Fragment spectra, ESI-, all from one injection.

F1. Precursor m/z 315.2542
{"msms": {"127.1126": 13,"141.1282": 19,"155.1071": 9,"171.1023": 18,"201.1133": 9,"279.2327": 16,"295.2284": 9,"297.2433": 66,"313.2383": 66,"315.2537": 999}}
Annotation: Neutral formula C18H36O4 ([M-H]-); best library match 9,10-Dihydroxystearic acid, SMILES CCCCCCCCC(O)C(O)CCCCCCCC(=O)O. Shorthand FA 18:0;O2. Branching and double-bond position are not determined by this spectrum. Class: Lipids and lipid-like molecules > Fatty Acyls. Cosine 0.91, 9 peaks. Retention time: 12.9 min. Energy setting: 30.
Peak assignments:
- 315.2537 = precursor
- 297.2433 = C18H33O3- loss of H2O
- 279.2327 = C18H31O2- loss of 2 H2O
- 201.1133 = C10H17O4- loss of C8H18
- 171.1023 = C9H15O3- loss of C9H20O
- 155.1071 = C9H15O2- loss of C9H20O2
- 141.1282 = C9H17O- loss of C9H18O3
- 127.1126 = C8H15O- loss of C10H20O3

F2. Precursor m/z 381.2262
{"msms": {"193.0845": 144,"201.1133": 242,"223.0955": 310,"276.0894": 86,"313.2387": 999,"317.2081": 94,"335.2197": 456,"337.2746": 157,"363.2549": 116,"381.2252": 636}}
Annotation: Ion formula C19H34NaO6-; adduct and structure open. Class: Fatty Acyls. Another ion of the same compound would help confirm this. Retention time: 12.8 min. Energy setting: 30.
Peak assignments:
- 381.2252 = precursor
- 335.2197 = C18H32NaO4- loss of CH2O2
- 317.2081 = C18H30NaO3- loss of CH2O2 + H2O
- 313.2387 = C18H33O4- loss of CHNaO2
- 223.0955 = C10H16NaO4- loss of C9H18O2
- 201.1133 = C10H17O4- loss of C9H17NaO2
- 193.0845 = C9H14NaO3- loss of C10H20O3

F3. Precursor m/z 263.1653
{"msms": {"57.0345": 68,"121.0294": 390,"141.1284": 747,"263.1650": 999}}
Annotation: Ion formula C16H23O3-; adduct and structure open. Class: Phenols. Retention time: 12.9 min. Energy setting: 30.
Peak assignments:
- 263.1650 = precursor
- 141.1284 = C9H17O- loss of C7H6O2
- 121.0294 = C7H5O2- loss of C9H18O
- 57.0345 = C3H5O-

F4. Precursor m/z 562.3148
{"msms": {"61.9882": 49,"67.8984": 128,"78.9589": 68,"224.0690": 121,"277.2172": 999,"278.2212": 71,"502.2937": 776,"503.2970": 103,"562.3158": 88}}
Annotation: Lipid: LPC 18:3 (C26H48NO7P, [M+HCOO]-). Retention time: 12.8 min. Energy setting: 30.
Peak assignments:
- 562.3158 = precursor
- 502.2937 = C25H45NO7P- loss of C2H4O2
- 277.2172 = C18H29O2-
- 224.0690 = C7H15NO5P-
- 78.9589 = O3P-

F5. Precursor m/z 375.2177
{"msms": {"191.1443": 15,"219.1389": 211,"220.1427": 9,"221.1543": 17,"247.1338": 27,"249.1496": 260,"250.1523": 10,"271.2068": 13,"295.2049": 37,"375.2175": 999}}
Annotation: Likely formula C22H32O5 ([M-H]-, ion C22H31O5-). Retention time: 13.0 min. Energy setting: 30.
Ranked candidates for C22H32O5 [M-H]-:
- Cc1ccc(CCC(O)C=CC2CCC(O)C2CC=CCCCC(=O)O)o1, p=0.05
- 17-hydroxy-E4-neuroprostane, CCC=CCC(O)C=CC1C(O)CC(=O)C1CC=CCC=CCCC(=O)O, p=0.04
- something else, p=0.91
Peak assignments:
- 375.2175 = precursor
- 271.2068 = C19H27O- loss of C3H4O4
- 249.1496 = C15H21O3- loss of C7H10O2
- 247.1338 = C15H19O3- loss of C7H12O2
- 221.1543 = C14H21O2- loss of C8H10O3
- 219.1389 = C14H19O2- loss of C8H12O3
- 191.1443 = C13H19O- loss of C9H12O4

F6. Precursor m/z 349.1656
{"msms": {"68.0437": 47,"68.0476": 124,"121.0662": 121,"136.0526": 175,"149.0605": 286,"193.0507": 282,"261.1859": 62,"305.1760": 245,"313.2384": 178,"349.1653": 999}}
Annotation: Likely formula C19H26O6 ([M-H]-, ion C19H25O6-). Retention time: 12.7 min. Energy setting: 30.
Peak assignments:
- 349.1653 = precursor
- 305.1760 = C18H25O4- loss of CO2
- 261.1859 = C17H25O2- loss of C2O4
- 193.0507 = C10H9O4- loss of C9H16O2
- 149.0605 = C9H9O2-
- 136.0526 = C8H8O2-•
- 121.0662 = C8H9O-

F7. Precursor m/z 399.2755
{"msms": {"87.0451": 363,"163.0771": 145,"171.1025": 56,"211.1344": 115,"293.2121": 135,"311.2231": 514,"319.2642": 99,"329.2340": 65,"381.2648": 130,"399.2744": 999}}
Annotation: Likely formula C22H40O6 ([M-H]-, ion C22H39O6-). Class: Fatty Acyls. Retention time: 12.7 min. Energy setting: 30.
Peak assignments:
- 399.2744 = precursor
- 381.2648 = C22H37O5- loss of H2O
- 329.2340 = C18H33O5- loss of C4H6O
- 319.2642 = C21H35O2- loss of CH4O4
- 311.2231 = C18H31O4- loss of C4H8O2
- 293.2121 = C18H29O3- loss of C4H10O3
- 211.1344 = C12H19O3- loss of C10H20O3
- 171.1025 = C9H15O3-
- 163.0771 = C10H11O2-
- 87.0451 = C4H7O2-

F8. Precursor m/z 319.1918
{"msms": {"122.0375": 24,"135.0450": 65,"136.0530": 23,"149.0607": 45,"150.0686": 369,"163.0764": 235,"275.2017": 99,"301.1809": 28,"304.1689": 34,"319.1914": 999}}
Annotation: Ion formula C19H27O4-; adduct and structure open. Retention time: 12.7 min. Energy setting: 30.
Peak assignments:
- 319.1914 = precursor
- 301.1809 = C19H25O3- loss of H2O
- 275.2017 = C18H27O2- loss of CO2
- 163.0764 = C10H11O2- loss of C9H16O2
- 150.0686 = C9H10O2-•
- 149.0607 = C9H9O2- loss of C10H18O2
- 135.0450 = C8H7O2- loss of C11H20O2

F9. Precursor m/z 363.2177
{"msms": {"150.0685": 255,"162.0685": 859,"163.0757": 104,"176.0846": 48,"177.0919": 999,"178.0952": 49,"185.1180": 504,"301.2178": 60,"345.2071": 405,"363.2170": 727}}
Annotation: Ion formula C21H31O5-; adduct and structure open. Retention time: 12.8 min. Energy setting: 30.
Peak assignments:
- 363.2170 = precursor
- 345.2071 = C21H29O4- loss of H2O
- 301.2178 = C20H29O2- loss of CH2O3
- 185.1180 = C10H17O3- loss of C11H14O2
- 177.0919 = C11H13O2- loss of C10H18O3
- 163.0757 = C10H11O2-
- 162.0685 = C10H10O2-•
- 150.0685 = C9H10O2-•

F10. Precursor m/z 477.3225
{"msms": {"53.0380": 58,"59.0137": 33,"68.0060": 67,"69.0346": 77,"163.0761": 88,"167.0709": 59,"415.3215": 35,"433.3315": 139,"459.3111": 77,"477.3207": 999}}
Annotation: Best ion formula, uncertain: C28H45O6-. Retention time: 12.9 min. Energy setting: 30.
Peak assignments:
- 477.3207 = precursor
- 459.3111 = C28H43O5- loss of H2O
- 433.3315 = C27H45O4- loss of CO2
- 415.3215 = C27H43O3- loss of CH2O3
- 167.0709 = C9H11O3-
- 163.0761 = C10H11O2-
- 69.0346 = C4H5O-
- 59.0137 = C2H3O2-

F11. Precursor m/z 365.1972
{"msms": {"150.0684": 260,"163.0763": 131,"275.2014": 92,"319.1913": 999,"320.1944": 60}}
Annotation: Ion formula C20H29O6-; adduct and structure open. Retention time: 12.7 min. Energy setting: 30.
Peak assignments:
- 319.1913 = C19H27O4- loss of CH2O2
- 275.2014 = C18H27O2- loss of C2H2O4
- 163.0763 = C10H11O2-
- 150.0684 = C9H10O2-•

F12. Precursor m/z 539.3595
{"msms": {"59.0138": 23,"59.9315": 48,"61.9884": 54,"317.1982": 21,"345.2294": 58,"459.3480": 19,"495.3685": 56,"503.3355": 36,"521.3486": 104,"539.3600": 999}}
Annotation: Ion formula C30H51O8-; adduct and structure open. Retention time: 12.8 min. Energy setting: 30.
Peak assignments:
- 539.3600 = precursor
- 521.3486 = C30H49O7- loss of H2O
- 503.3355 = C30H47O6- loss of 2 H2O
- 495.3685 = C29H51O6- loss of CO2
- 459.3480 = C29H47O4- loss of CH4O4
- 345.2294 = C18H33O6- loss of C12H18O2
- 317.1982 = C16H29O6-
- 59.0138 = C2H3O2-

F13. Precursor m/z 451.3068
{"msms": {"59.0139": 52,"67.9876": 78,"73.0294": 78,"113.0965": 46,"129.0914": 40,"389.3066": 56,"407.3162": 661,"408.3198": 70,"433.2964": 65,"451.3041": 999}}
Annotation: Likely formula C26H44O6 ([M-H]-, ion C26H43O6-). Retention time: 12.9 min. Energy setting: 30.
Peak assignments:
- 451.3041 = precursor
- 433.2964 = C26H41O5- loss of H2O
- 407.3162 = C25H43O4- loss of CO2
- 389.3066 = C25H41O3- loss of CH2O3
- 129.0914 = C7H13O2-
- 113.0965 = C7H13O-
- 73.0294 = C3H5O2-
- 59.0139 = C2H3O2-

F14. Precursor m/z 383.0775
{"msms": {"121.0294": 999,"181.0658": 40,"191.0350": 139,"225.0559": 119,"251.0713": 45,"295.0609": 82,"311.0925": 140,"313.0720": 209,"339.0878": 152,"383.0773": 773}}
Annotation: Likely formula C20H16O8 ([M-H]-, ion C20H15O8-). Retention time: 12.7 min. Energy setting: 30.
Ranked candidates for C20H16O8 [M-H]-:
- O=C1OCCOC(=O)c2ccc(cc2)C(=O)OCCOC(=O)c2ccc1cc2, p=0.34
- O=C1OCCOC(=O)c2ccccc2C(=O)OCCOC(=O)c2ccccc21, p=0.15
- O=C1OCCOC(=O)c2cccc(c2)C(=O)OCCOC(=O)c2cccc1c2, p=0.09
- something else, p=0.42
Peak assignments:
- 383.0773 = precursor
- 339.0878 = C19H15O6- loss of CO2
- 313.0720 = C17H13O6- loss of C3H2O2
- 311.0925 = C18H15O5- loss of C2O3
- 295.0609 = C17H11O5- loss of C3H4O3
- 251.0713 = C16H11O3- loss of C4H4O5
- 225.0559 = C14H9O3- loss of C6H6O5
- 191.0350 = C10H7O4- loss of C10H8O4
- 181.0658 = C13H9O-
- 121.0294 = C7H5O2-

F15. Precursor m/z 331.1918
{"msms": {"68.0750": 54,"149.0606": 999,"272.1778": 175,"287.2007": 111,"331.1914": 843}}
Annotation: Likely formula C20H28O4 ([M-H]-, ion C20H27O4-). Retention time: 12.8 min. Energy setting: 30.
Ranked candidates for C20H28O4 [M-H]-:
- 7'-carboxy-gamma-tocotrienol, CC(=CCCC1(C)CCc2cc(O)c(C)c(C)c2O1)CCC(=O)O, p=0.39
- CCOC(=O)C(C)=CCCC1(C)CCc2cc(O)c(C)c(C)c2O1, p=0.20
- CC(C)=CCc1c(O)c(C)c(C)c2c1CCC(C)(CCC(=O)O)O2, p=0.04
- something else, p=0.37
Peak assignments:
- 331.1914 = precursor
- 287.2007 = C19H27O2- loss of CO2
- 272.1778 = C18H24O2-•
- 149.0606 = C9H9O2- loss of C11H18O2

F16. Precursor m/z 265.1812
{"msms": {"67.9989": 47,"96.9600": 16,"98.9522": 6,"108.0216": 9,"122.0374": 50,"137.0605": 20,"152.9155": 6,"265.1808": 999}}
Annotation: Likely formula C16H26O3 ([M-H]-, ion C16H25O3-). Retention time: 12.7 min. Energy setting: 30.
Ranked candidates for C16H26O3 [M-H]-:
- 4-(3-hydroxydecyl)benzene-1,2-diol, CCCCCCCC(O)CCc1ccc(O)c(O)c1 (in silico), p=0.09
- 4-(10-hydroxydecyl)benzene-1,2-diol, OCCCCCCCCCCc1ccc(O)c(O)c1, p=0.08
- 4-(9-hydroxydecyl)benzene-1,2-diol, CC(O)CCCCCCCCc1ccc(O)c(O)c1, p=0.04
- 4-(3-hydroxy-3-methylnonyl)benzene-1,2-diol, CCCCCCC(C)(O)CCc1ccc(O)c(O)c1, p=0.04
- something else, p=0.75
Peak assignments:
- 265.1808 = precursor
- 137.0605 = C8H9O2- loss of C8H16O
- 122.0374 = C7H6O2-•
- 108.0216 = C6H4O2-•

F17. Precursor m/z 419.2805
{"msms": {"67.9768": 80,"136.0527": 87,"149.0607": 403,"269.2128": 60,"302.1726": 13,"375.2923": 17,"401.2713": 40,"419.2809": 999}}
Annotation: Ion formula C25H39O5-; adduct and structure open. Class: Prenol lipids. Retention time: 12.9 min. Energy setting: 30.
Peak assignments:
- 419.2809 = precursor
- 401.2713 = C25H37O4- loss of H2O
- 269.2128 = C16H29O3- loss of C9H10O2
- 149.0607 = C9H9O2-
- 136.0527 = C8H8O2-•

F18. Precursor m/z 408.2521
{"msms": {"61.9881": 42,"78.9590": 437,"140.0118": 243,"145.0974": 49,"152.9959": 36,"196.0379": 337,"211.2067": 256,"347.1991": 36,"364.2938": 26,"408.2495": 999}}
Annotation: Ion formula C19H39NO6P-; adduct and structure open. Class: Glycerophospholipids. Retention time: 12.9 min. Energy setting: 30.
Peak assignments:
- 408.2495 = precursor
- 347.1991 = C17H32O5P- loss of C2H7NO
- 211.2067 = C14H27O- loss of C5H12NO5P
- 196.0379 = C5H11NO5P-
- 152.9959 = C3H6O5P-
- 140.0118 = C2H7NO4P-
- 78.9590 = O3P-

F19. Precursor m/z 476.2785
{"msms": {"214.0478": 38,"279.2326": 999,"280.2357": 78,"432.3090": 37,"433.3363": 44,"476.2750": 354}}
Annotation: Lipid: LPE 18:2 (C23H44NO7P, [M-H]-). Retention time: 13.0 min. Energy setting: 30.
Peak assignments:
- 476.2750 = precursor
- 279.2326 = C18H31O2- loss of C5H12NO5P

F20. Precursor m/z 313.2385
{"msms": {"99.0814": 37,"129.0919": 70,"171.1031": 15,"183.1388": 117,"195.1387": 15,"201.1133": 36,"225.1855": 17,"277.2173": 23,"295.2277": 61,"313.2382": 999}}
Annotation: Tentative: FA 18:1;O2 (C18H34O4, [M-H]-). The places of the oxygens and of any double bond are not determined. Belongs to fatty acid. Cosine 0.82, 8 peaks. Retention time: 12.8 min. Energy setting: 30.
Peak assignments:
- 313.2382 = precursor
- 295.2277 = C18H31O3- loss of H2O
- 277.2173 = C18H29O2- loss of 2 H2O
- 195.1387 = C12H19O2- loss of C6H14O2
- 183.1388 = C11H19O2- loss of C7H14O2
- 129.0919 = C7H13O2- loss of C11H20O2
- 99.0814 = C6H11O-

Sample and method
Mass spectrometer: Thermo Scientific Q Exactive Plus
